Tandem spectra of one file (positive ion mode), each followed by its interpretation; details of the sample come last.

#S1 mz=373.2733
133.1026:9 147.1190:7 159.1171:8[C12H15+] 173.1317:5[C13H17+] 177.1284:5 193.1248:5 195.1382:4[C12H19O2+] 199.1490:6 254.2060:5 337.2510:9[C24H33O+] 355.2632:100[C24H35O2+] 356.2670:23 357.2725:5 373.2734:84[precursor]
Assignment: The ion is C24H37O3+. Likely class: Steroids and steroid derivatives. Confidence 1.00. Observed at 2.9 min.

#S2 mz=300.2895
81.0350:6 86.1043:5 119.0130:6 133.0991:5 144.0343:7 145.0995:5 199.1409:5 211.2083:5 228.9801:5 236.0650:5 252.2681:11[C17H34N+] 279.9229:5 282.2792:100[C18H36NO+] 283.2801:17
Assignment: The ion is C18H38NO2+. Confidence 1.00. Observed at 3.9 min.
Structure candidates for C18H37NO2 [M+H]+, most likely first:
- 3-dehydro-sphinganine, CCCCCCCCCCCCCCCC(=O)C(N)CO (0.10)
- not listed (0.90)

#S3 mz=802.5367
86.0970:5[C5H12N+] 124.9979:4 146.9817:12[C2H5NaO4P+] 164.0077:3 184.0728:100 185.0763:3 283.9937:4 619.4734:9[C41H63O4+] 620.4753:7[C35H68NNaO4P+] 743.4659:8 744.4671:3 799.5464:4 800.5632:3 802.5380:34[precursor]
Assignment: The ion is C44H78NNaO8P+. Confidence 0.94. Observed at 11.1 min.

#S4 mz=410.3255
147.1160:6[C11H15+] 153.0941:7 161.1312:7[C12H17+] 243.2078:7 254.9810:7 261.1818:6 273.0071:8 275.1982:12 333.0022:8 339.2187:8 357.2778:100[C24H37O2+] 358.2788:25 375.2944:12 376.2939:6
Assignment: The ion is C24H44NO4+. Likely class: Steroids and steroid derivatives. Confidence 1.00. Observed at 3.8 min.
Structure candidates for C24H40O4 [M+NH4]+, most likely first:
- Hyodeoxycholic acid, CC(CCC(=O)O)C1CCC2C3CC(O)C4CC(O)CCC4(C)C3CCC12C (0.10)
- ChenoDeoxyCholic acid, CC(CCC(=O)O)C1CCC2C3C(O)CC4CC(O)CCC4(C)C3CCC12C (0.03)
- Deoxycholic acid, CC(CCC(=O)O)C1CCC2C3CCC4CC(O)CCC4(C)C3CC(O)C12C (0.03)
- not listed (0.84)

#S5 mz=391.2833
159.1182:25 161.1313:28[C12H17+] 191.1425:9[C13H19O+] 199.1494:13 214.1633:9 245.1615:10 259.1658:12 279.2142:9 337.2410:12 344.2613:10 355.2626:100[C24H35O2+] 356.2676:40 373.2737:77[C24H37O3+] 374.2786:31
Assignment: The ion is C24H39O4+. Likely class: Steroids and steroid derivatives. Confidence 1.00. Observed at 2.9 min.
Structure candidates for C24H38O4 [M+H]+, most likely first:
- 3a,7k-chenodeoxy-cholic-acid, CC(CCC(=O)O)C1CCC2C3C(=O)CC4CC(O)CCC4(C)C3CCC12C (0.10)
- 3beta-Hydroxy-11-oxo-5beta-cholan-24-oic Acid, CC(CCC(=O)O)C1CCC2C3CCC4CC(O)CCC4(C)C3C(=O)CC12C (0.07)
- 12alpha-hydroxy-3-oxo-5beta-cholan-24-oate, CC(CCC(=O)O)C1CCC2C3CCC4CC(=O)CCC4(C)C3CC(O)C12C (0.04)
- 12-Ketolithocholic acid, CC(CCC(=O)O)C1CCC2C3CCC4CC(O)CCC4(C)C3CC(=O)C12C (0.03)
- not listed (0.76)

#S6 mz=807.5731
184.0728:11[C9H12O4+•] 278.9086:7 357.2794:8[C24H37O2+] 413.2682:9[C26H37O4+] 415.2833:100[C26H39O4+] 416.2827:44 433.2942:17[C26H41O5+] 434.2944:17 449.2535:8[C25H37O7+] 507.8023:7 583.2328:7 778.4337:9 798.3848:8 807.5779:35[precursor]
Assignment: The ion is C48H80NaO8+. Confidence 0.96. Observed at 3.8 min.

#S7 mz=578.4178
104.1054:8 105.1089:8 124.9995:15[C2H6O4P+] 136.9313:9 154.0385:8 184.0736:64[C5H15NO4P+] 251.1698:8 312.0449:9 479.0614:8 482.1690:10 489.2903:8 509.7868:8 576.3209:8 578.4164:100[precursor]
Assignment: Level 3: LPC 22:1 | C30H60NO7P | [M+H]+. Observed at 6.8 min.

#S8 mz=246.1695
85.0288:17[C4H5O2+] 86.0345:1 86.0966:3[C5H12N+] 107.0852:1[C8H11+] 129.1016:1 180.9797:1 185.0081:1 186.9279:3 187.0682:1 187.0966:6[C9H15O4+] 188.0934:1 210.1470:1 222.0343:1 246.1698:100[precursor]
Assignment: The ion is C12H24NO4+. Confidence 0.99. Observed at 2.0 min.

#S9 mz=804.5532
125.0030:6 146.9787:7 184.0725:100[C5H15NO4P+] 185.0774:5 604.5400:3 605.5416:4 623.4952:8 624.5021:3 747.5029:4 748.5113:4 749.5040:3 802.4814:4 802.5681:5 804.5614:12[precursor]
Assignment: Lipid PC 38:7 (C46H78NO8P, [M+H]+); chains and positions are not fixed. Confidence 0.91. Observed at 10.2 min.

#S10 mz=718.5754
124.9999:5[C2H6O4P+] 184.0728:100[C5H15NO4P+] 185.0762:6 264.2672:26[C18H34N+] 284.2907:5 518.4937:5[C34H64NO2+] 536.5029:8[C34H66NO3+] 537.5107:7 538.5203:8[C34H68NO3+] 556.5309:7[C34H70NO4+] 577.5216:9 698.5546:16 699.5709:8 718.5789:12[precursor]
Assignment: Level 3: PC O-32:1 | C40H80NO7P | [M+H]+. Observed at 10.8 min.

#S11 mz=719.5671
124.9997:5[C2H6O4P+] 184.0731:100[C5H15NO4P+] 185.0787:6 577.5200:5 578.5212:3 719.5732:20[precursor]
Assignment: C39H80N2O7P+; most likely C39H79N2O7P as [M+H]+. No structure assigned. Confidence 0.91. Observed at 10.0 min.

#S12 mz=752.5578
184.0726:95[C5H15NO4P+] 185.0789:7 307.3018:6 361.2716:46[C23H37O3+] 362.2752:25 389.3030:6[C25H41O3+] 392.2918:22 466.3320:6 484.2890:6 611.5453:19 612.5504:12 613.5513:10[C41H73O3+] 750.5341:7 752.5598:100[precursor]
Assignment: The ion is C43H79NO7P+. Confidence 0.99. Observed at 10.5 min.

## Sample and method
Sample origin: Mus musculus
MS platform: maXis
Health: autism spectrum disorder model
Data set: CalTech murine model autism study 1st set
